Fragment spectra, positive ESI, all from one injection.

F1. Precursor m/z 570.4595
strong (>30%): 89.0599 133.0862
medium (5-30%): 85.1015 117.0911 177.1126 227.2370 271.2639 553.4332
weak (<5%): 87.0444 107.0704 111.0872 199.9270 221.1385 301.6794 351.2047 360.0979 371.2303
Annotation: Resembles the [M+NH4]+ spectrum of Polidocanol (CCCCCCCCCCCCOCCOCCOCCOCCOCCOCCOCCOCCOCCO, m/z 600.4681); the precursor differs by -CH2O. Ion C29H64NO9+, neutral C29H60O9. The formula is firmer than the structure. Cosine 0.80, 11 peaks. RT = 6.2 min.
Assigned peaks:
- 85.1015 C6H13+
- 87.0444 C4H7O2+
- 89.0599 C4H9O2+
- 107.0704 C4H11O3+
- 117.0911 C6H13O2+
- 133.0862 C6H13O3+
- 177.1126 C8H17O4+
- 221.1385 C10H21O5+
- 227.2370 C15H31O+
- 271.2639 C17H35O2+
- 553.4332 C29H61O9+ loss of NH3

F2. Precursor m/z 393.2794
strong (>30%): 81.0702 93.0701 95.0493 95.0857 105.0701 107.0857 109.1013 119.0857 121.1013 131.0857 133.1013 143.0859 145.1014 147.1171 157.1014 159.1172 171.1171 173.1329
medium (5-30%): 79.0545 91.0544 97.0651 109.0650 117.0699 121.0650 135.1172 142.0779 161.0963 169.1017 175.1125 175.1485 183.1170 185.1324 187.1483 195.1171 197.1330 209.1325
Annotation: C27H37O2+; most likely C27H36O2 as [M+H]+. No structure assigned. Likely class: Prenol lipids. Estimated probability 0.75. RT = 6.2 min.
Assigned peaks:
- 79.0545 C6H7+
- 81.0702 C6H9+
- 91.0544 C7H7+
- 93.0701 C7H9+
- 95.0493 C6H7O+
- 95.0857 C7H11+
- 97.0651 C6H9O+
- 105.0701 C8H9+
- 107.0857 C8H11+
- 109.0650 C7H9O+
- 109.1013 C8H13+
- 117.0699 C9H9+
- 119.0857 C9H11+
- 121.0650 C8H9O+
- 121.1013 C9H13+
- 131.0857 C10H11+
- 133.1013 C10H13+
- 135.1172 C10H15+
- 142.0779 C11H10+•
- 143.0859 C11H11+
- 145.1014 C11H13+
- 147.1171 C11H15+
- 157.1014 C12H13+
- 159.1172 C12H15+
- 161.0963 C11H13O+
- 169.1017 C13H13+
- 171.1171 C13H15+
- 173.1329 C13H17+
- 175.1125 C12H15O+
- 175.1485 C13H19+
- 183.1170 C14H15+
- 185.1324 C14H17+
- 187.1483 C14H19+
- 195.1171 C15H15+
- 197.1330 C15H17+
- 209.1325 C16H17+
Structure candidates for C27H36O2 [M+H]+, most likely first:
- 3-hydroxy-10'-apo-alpha-carotenal, CC(C=CC=O)=CC=CC=C(C)C=CC=C(C)C=CC1C(C)=CC(O)CC1(C)C 0.34
- other 0.66

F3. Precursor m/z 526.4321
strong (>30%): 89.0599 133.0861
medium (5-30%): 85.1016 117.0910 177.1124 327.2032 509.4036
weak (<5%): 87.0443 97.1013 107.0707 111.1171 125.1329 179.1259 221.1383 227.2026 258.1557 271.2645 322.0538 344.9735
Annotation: C27H60NO8+; most likely C27H56O8 as [M+NH4]+. No structure assigned. Likely class: Organooxygen compounds. Estimated probability 0.95. RT = 6.3 min.
Assigned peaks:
- 85.1016 C6H13+
- 117.0910 C6H13O2+
- 271.2645 C17H35O2+
- 509.4036 C27H57O8+ loss of NH3
Structure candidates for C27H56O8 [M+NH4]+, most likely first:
- CCCCCCCCCCCCCOCCOCCOCCOCCOCCOCCOCCO 0.19
- CCCCCCCCCCCC(C)OCCOCCOCCOCCOCCOCCOCCO (in silico) 0.10
- other 0.71

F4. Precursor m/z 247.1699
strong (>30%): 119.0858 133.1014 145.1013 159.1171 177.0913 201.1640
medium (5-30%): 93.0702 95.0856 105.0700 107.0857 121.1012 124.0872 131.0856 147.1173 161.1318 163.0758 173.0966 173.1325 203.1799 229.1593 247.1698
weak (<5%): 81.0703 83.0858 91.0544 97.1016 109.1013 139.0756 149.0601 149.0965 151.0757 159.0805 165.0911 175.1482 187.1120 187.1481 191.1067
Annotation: Ion formula C16H23O2+; adduct and structure open. Estimated probability 1.00. RT = 6.3 min.
Assigned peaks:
- 93.0702 C7H9+
- 95.0856 C7H11+
- 105.0700 C8H9+
- 107.0857 C8H11+
- 109.1013 C8H13+
- 119.0858 C9H11+
- 121.1012 C9H13+
- 131.0856 C10H11+
- 133.1014 C10H13+
- 139.0756 C8H11O2+
- 145.1013 C11H13+
- 147.1173 C11H15+
- 159.1171 C12H15+ loss of C4H8O2
- 161.1318 C12H17+ loss of C4H6O2
- 163.0758 C10H11O2+ loss of C6H12
- 173.0966 C12H13O+ loss of C4H10O
- 173.1325 C13H17+ loss of C3H6O2
- 177.0913 C11H13O2+ loss of C5H10
- 191.1067 C12H15O2+ loss of C4H8
- 201.1640 C15H21+ loss of CH2O2
- 203.1799 C15H23+ loss of CO2
- 229.1593 C16H21O+ loss of H2O
- 247.1698 C16H23O2+ precursor

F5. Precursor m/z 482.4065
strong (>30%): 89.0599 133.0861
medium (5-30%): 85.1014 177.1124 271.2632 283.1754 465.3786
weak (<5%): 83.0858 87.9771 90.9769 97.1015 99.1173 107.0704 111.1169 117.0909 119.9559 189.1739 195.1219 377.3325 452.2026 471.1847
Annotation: C25H56NO7+; most likely C25H52O7 as [M+NH4]+. No structure assigned. Likely class: Organooxygen compounds. Estimated probability 0.97. RT = 6.3 min.
Assigned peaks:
- 85.1014 C6H13+
- 97.1015 C7H13+
- 283.1754 C12H27O7+
- 465.3786 C25H53O7+ loss of NH3
Structure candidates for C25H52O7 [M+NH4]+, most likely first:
- CCCCCCCCCCCCCOCCOCCOCCOCCOCCOCCO 0.30
- CC(C)CCCCCCCCCCOCCOCCOCCOCCOCCOCCO 0.09
- other 0.61

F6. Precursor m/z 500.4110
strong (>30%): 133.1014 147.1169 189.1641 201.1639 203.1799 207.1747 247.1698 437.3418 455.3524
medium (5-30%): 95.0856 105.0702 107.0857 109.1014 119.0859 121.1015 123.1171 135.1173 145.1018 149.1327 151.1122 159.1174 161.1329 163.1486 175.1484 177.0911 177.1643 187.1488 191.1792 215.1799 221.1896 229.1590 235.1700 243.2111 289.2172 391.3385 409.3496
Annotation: Ion formula C32H54NO3+; adduct and structure open. Estimated probability 0.99. RT = 6.3 min.
Assigned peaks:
- 95.0856 C7H11+
- 105.0702 C8H9+
- 107.0857 C8H11+
- 109.1014 C8H13+
- 119.0859 C9H11+
- 121.1015 C9H13+
- 123.1171 C9H15+
- 133.1014 C10H13+
- 135.1173 C10H15+
- 145.1018 C11H13+
- 147.1169 C11H15+
- 149.1327 C11H17+
- 151.1122 C10H15O+
- 159.1174 C12H15+
- 161.1329 C12H17+
- 163.1486 C12H19+
- 175.1484 C13H19+
- 177.0911 C11H13O2+
- 177.1643 C13H21+
- 187.1488 C14H19+
- 189.1641 C14H21+
- 191.1792 C14H23+
- 201.1639 C15H21+
- 203.1799 C15H23+
- 207.1747 C14H23O+
- 215.1799 C16H23+
- 221.1896 C15H25O+
- 229.1590 C16H21O+
- 235.1700 C15H23O2+
- 243.2111 C18H27+
- 247.1698 C16H23O2+
- 289.2172 C19H29O2+
- 437.3418 C30H45O2+ loss of C2H9NO
- 455.3524 C30H47O3+ loss of C2H7N

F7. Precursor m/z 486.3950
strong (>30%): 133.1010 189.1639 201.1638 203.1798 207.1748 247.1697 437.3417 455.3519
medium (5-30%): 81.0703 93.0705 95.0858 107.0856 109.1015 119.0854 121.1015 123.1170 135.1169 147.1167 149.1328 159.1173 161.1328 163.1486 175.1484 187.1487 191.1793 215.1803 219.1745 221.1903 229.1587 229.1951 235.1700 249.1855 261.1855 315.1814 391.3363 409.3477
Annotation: Ion formula probably C31H52NO3+. Likely class: Prenol lipids. Estimated probability 0.88. RT = 6.3 min.
Assigned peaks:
- 81.0703 C6H9+
- 93.0705 C7H9+
- 95.0858 C7H11+
- 107.0856 C8H11+
- 109.1015 C8H13+
- 119.0854 C9H11+
- 121.1015 C9H13+
- 123.1170 C9H15+
- 133.1010 C10H13+
- 135.1169 C10H15+
- 147.1167 C11H15+
- 149.1328 C11H17+
- 159.1173 C12H15+
- 161.1328 C12H17+
- 163.1486 C12H19+
- 175.1484 C13H19+
- 187.1487 C14H19+
- 189.1639 C14H21+
- 191.1793 C14H23+
- 201.1638 C15H21+
- 203.1798 C15H23+
- 207.1748 C14H23O+
- 215.1803 C16H23+
- 219.1745 C15H23O+
- 221.1903 C15H25O+
- 229.1587 C16H21O+
- 229.1951 C17H25+
- 235.1700 C15H23O2+
- 247.1697 C16H23O2+
- 249.1855 C16H25O2+
- 261.1855 C17H25O2+
- 391.3363 C29H43+ loss of C2H9NO3
- 409.3477 C29H45O+ loss of C2H7NO2
- 437.3417 C30H45O2+ loss of CH7NO
- 455.3519 C30H47O3+ loss of CH5N

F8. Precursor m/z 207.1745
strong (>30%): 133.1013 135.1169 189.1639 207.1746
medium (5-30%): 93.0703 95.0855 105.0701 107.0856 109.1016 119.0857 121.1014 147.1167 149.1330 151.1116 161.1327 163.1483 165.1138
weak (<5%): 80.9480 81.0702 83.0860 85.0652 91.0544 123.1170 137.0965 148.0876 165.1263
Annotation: Ion formula C14H23O+; adduct and structure open. Estimated probability 1.00. Possibly an in-source product of F6. RT = 6.3 min.
Assigned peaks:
- 81.0702 C6H9+
- 93.0703 C7H9+
- 95.0855 C7H11+
- 105.0701 C8H9+
- 107.0856 C8H11+
- 109.1016 C8H13+ loss of C6H10O
- 119.0857 C9H11+ loss of C5H12O
- 121.1014 C9H13+ loss of C5H10O
- 133.1013 C10H13+ loss of C4H10O
- 135.1169 C10H15+ loss of C4H8O
- 137.0965 C9H13O+ loss of C5H10
- 147.1167 C11H15+ loss of C3H8O
- 149.1330 C11H17+ loss of C3H6O
- 151.1116 C10H15O+ loss of C4H8
- 161.1327 C12H17+ loss of C2H6O
- 163.1483 C12H19+ loss of C2H4O
- 189.1639 C14H21+ loss of H2O
- 207.1746 C14H23O+ precursor

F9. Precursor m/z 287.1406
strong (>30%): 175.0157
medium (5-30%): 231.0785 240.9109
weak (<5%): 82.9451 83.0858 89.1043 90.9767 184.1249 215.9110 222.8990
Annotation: C14H24O4P+; most likely C14H23O4P as [M+H]+. No structure assigned. Estimated probability 0.96. RT = 6.3 min.
Assigned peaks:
- 83.0858 C6H11+
- 175.0157 C6H8O4P+
- 231.0785 C10H16O4P+ loss of C4H8
Structure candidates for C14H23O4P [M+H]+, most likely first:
- (2,4-ditert-butylphenyl) dihydrogen phosphate, CC(C)(C)c1ccc(OP(=O)(O)O)c(C(C)(C)C)c1 0.30
- (3,5-ditert-butylphenyl) dihydrogen phosphate, CC(C)(C)c1cc(OP(=O)(O)O)cc(C(C)(C)C)c1 0.20
- other 0.50

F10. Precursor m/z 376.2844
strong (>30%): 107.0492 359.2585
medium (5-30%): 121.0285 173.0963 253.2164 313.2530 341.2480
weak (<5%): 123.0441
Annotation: Ion formula probably C23H38NO3+. Estimated probability 0.89. RT = 6.3 min.
Assigned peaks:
- 107.0492 C7H7O+
- 121.0285 C7H5O2+
- 173.0963 C12H13O+
- 253.2164 C16H29O2+
- 313.2530 C22H33O+ loss of CH5NO2
- 341.2480 C23H33O2+ loss of H2O + NH3
- 359.2585 C23H35O3+ loss of NH3

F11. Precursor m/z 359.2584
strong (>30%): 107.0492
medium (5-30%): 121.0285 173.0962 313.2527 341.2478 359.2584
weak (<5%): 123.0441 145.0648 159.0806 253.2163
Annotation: Ion formula C23H35O3+; adduct and structure open. Estimated probability 0.99. Possibly an in-source product of F10. RT = 6.4 min.
Assigned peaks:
- 107.0492 C7H7O+
- 121.0285 C7H5O2+
- 173.0962 C12H13O+
- 253.2163 C16H29O2+
- 313.2527 C22H33O+ loss of CH2O2
- 341.2478 C23H33O2+ loss of H2O
- 359.2584 C23H35O3+ precursor

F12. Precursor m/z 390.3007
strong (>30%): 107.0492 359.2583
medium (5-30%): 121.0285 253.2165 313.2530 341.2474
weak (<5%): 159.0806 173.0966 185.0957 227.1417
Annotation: Ion formula C24H40NO3+; adduct and structure open. Estimated probability 0.96. RT = 6.4 min.
Assigned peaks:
- 107.0492 C7H7O+
- 121.0285 C7H5O2+
- 173.0966 C12H13O+
- 253.2165 C16H29O2+
- 313.2530 C22H33O+ loss of C2H7NO2
- 341.2474 C23H33O2+ loss of CH7NO
- 359.2583 C23H35O3+ loss of CH5N

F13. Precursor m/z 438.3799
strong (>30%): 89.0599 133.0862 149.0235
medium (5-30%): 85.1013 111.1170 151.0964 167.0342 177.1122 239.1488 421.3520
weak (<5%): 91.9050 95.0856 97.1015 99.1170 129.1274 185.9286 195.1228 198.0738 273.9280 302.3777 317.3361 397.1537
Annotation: C23H52NO6+; most likely C23H48O6 as [M+NH4]+. No structure assigned. Likely class: Organooxygen compounds. Estimated probability 0.96. RT = 6.4 min.
Assigned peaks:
- 85.1013 C6H13+
- 111.1170 C8H15+
- 129.1274 C8H17O+
- 151.0964 C6H15O4+
- 239.1488 C10H23O6+
- 421.3520 C23H49O6+ loss of NH3
Structure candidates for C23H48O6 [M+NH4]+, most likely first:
- 2-[2-[2-[2-(2-tridecoxyethoxy)ethoxy]ethoxy]ethoxy]ethanol, CCCCCCCCCCCCCOCCOCCOCCOCCOCCO 0.27
- other 0.73

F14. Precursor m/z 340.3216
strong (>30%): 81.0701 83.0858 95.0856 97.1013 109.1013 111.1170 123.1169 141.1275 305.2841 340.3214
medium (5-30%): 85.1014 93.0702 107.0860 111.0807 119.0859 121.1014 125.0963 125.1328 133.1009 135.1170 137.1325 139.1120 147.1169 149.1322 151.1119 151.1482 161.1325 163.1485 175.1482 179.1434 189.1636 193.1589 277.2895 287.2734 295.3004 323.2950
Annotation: Ion formula C21H42NO2+; adduct and structure open. Estimated probability 0.99. RT = 6.4 min.
Assigned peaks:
- 81.0701 C6H9+
- 83.0858 C6H11+
- 85.1014 C6H13+
- 93.0702 C7H9+
- 95.0856 C7H11+
- 97.1013 C7H13+
- 107.0860 C8H11+
- 109.1013 C8H13+
- 111.0807 C7H11O+
- 111.1170 C8H15+
- 119.0859 C9H11+
- 121.1014 C9H13+
- 123.1169 C9H15+
- 125.0963 C8H13O+
- 125.1328 C9H17+
- 133.1009 C10H13+
- 135.1170 C10H15+
- 137.1325 C10H17+
- 139.1120 C9H15O+
- 141.1275 C9H17O+
- 147.1169 C11H15+
- 149.1322 C11H17+
- 151.1119 C10H15O+
- 151.1482 C11H19+
- 161.1325 C12H17+
- 163.1485 C12H19+
- 175.1482 C13H19+
- 179.1434 C12H19O+
- 277.2895 C20H37+ loss of CH5NO2
- 287.2734 C21H35+ loss of 2 H2O + NH3
- 295.3004 C20H39O+ loss of CH3NO
- 305.2841 C21H37O+ loss of H2O + NH3
- 323.2950 C21H39O2+ loss of NH3
- 340.3214 C21H42NO2+ precursor

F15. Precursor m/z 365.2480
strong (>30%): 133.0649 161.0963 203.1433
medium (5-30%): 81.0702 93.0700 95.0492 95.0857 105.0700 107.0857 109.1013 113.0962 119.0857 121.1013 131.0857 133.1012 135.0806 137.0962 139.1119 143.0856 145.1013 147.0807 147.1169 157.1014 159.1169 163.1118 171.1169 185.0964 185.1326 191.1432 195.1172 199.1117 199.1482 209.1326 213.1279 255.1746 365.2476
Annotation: C25H33O2+; most likely C25H32O2 as [M+H]+. No structure assigned. Likely class: Prenol lipids. Estimated probability 0.99. RT = 6.5 min.
Assigned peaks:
- 81.0702 C6H9+
- 93.0700 C7H9+
- 95.0492 C6H7O+
- 95.0857 C7H11+
- 105.0700 C8H9+
- 107.0857 C8H11+
- 109.1013 C8H13+
- 113.0962 C7H13O+
- 119.0857 C9H11+
- 121.1013 C9H13+
- 131.0857 C10H11+
- 133.0649 C9H9O+
- 133.1012 C10H13+
- 135.0806 C9H11O+
- 137.0962 C9H13O+
- 139.1119 C9H15O+
- 143.0856 C11H11+
- 145.1013 C11H13+
- 147.0807 C10H11O+
- 147.1169 C11H15+
- 157.1014 C12H13+
- 159.1169 C12H15+
- 161.0963 C11H13O+
- 163.1118 C11H15O+
- 171.1169 C13H15+
- 185.0964 C13H13O+
- 185.1326 C14H17+
- 191.1432 C13H19O+
- 195.1172 C15H15+
- 199.1117 C14H15O+
- 199.1482 C15H19+
- 203.1433 C14H19O+
- 209.1326 C16H17+
- 213.1279 C15H17O+
- 255.1746 C18H23O+
- 365.2476 C25H33O2+ precursor
Structure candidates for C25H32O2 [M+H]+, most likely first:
- CC(C=O)=CC=CC=C(C)C=CC=C(C)C=CC1=C(C)C(=O)CCC1(C)C (in silico) 0.09
- CC(C=CC1=C(O)CCCC1(C)C)=CC=CC(C)=Cc1ccc(O)c(C)c1 0.04
- other 0.87

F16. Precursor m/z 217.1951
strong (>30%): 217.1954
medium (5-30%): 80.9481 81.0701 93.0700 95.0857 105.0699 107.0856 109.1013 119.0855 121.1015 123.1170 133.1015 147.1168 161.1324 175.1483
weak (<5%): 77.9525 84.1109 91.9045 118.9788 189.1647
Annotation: Ion formula C16H25+; adduct and structure open. Estimated probability 1.00. RT = 6.7 min.
Assigned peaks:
- 81.0701 C6H9+
- 93.0700 C7H9+
- 95.0857 C7H11+
- 105.0699 C8H9+
- 107.0856 C8H11+
- 109.1013 C8H13+
- 119.0855 C9H11+ loss of C7H14
- 121.1015 C9H13+ loss of C7H12
- 123.1170 C9H15+ loss of C7H10
- 133.1015 C10H13+ loss of C6H12
- 147.1168 C11H15+ loss of C5H10
- 161.1324 C12H17+ loss of C4H8
- 175.1483 C13H19+ loss of C3H6
- 189.1647 C14H21+ loss of C2H4
- 217.1954 C16H25+ precursor

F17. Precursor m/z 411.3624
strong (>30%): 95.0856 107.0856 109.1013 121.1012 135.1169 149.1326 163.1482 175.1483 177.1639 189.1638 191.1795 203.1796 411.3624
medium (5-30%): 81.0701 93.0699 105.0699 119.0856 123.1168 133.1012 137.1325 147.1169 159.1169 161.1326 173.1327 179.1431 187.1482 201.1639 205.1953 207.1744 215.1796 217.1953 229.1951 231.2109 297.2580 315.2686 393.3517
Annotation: Ion formula C29H47O+; adduct and structure open. Likely class: Prenol lipids. Estimated probability 1.00. RT = 6.7 min.
Assigned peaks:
- 81.0701 C6H9+
- 93.0699 C7H9+
- 95.0856 C7H11+
- 105.0699 C8H9+
- 107.0856 C8H11+
- 109.1013 C8H13+
- 119.0856 C9H11+
- 121.1012 C9H13+
- 123.1168 C9H15+
- 133.1012 C10H13+
- 135.1169 C10H15+
- 137.1325 C10H17+
- 147.1169 C11H15+
- 149.1326 C11H17+
- 159.1169 C12H15+
- 161.1326 C12H17+
- 163.1482 C12H19+
- 173.1327 C13H17+
- 175.1483 C13H19+
- 177.1639 C13H21+
- 179.1431 C12H19O+
- 187.1482 C14H19+
- 189.1638 C14H21+
- 191.1795 C14H23+
- 201.1639 C15H21+
- 203.1796 C15H23+
- 205.1953 C15H25+
- 207.1744 C14H23O+
- 215.1796 C16H23+
- 217.1953 C16H25+
- 229.1951 C17H25+
- 231.2109 C17H27+
- 297.2580 C22H33+
- 315.2686 C22H35O+ loss of C7H12
- 393.3517 C29H45+ loss of H2O
- 411.3624 C29H47O+ precursor

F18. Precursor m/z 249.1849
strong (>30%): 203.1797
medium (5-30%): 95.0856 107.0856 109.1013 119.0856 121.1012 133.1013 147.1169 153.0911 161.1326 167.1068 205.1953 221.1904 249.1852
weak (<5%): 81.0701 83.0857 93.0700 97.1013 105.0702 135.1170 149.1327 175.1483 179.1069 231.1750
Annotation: Ion formula C16H25O2+; adduct and structure open. Estimated probability 1.00. RT = 6.7 min.
Assigned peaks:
- 95.0856 C7H11+
- 107.0856 C8H11+
- 109.1013 C8H13+
- 119.0856 C9H11+
- 121.1012 C9H13+
- 133.1013 C10H13+
- 135.1170 C10H15+
- 147.1169 C11H15+
- 149.1327 C11H17+
- 153.0911 C9H13O2+ loss of C7H12
- 161.1326 C12H17+ loss of C4H8O2
- 167.1068 C10H15O2+ loss of C6H10
- 203.1797 C15H23+ loss of CH2O2
- 205.1953 C15H25+ loss of CO2
- 221.1904 C15H25O+ loss of CO
- 249.1852 C16H25O2+ precursor

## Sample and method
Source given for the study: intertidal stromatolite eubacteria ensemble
Instrument: Q Exactive
Preparation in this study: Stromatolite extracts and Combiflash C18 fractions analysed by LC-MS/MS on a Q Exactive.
Run details: setting: intertidal pool
Data set: South African Stromatolites 03/18 Scoenmakerskop
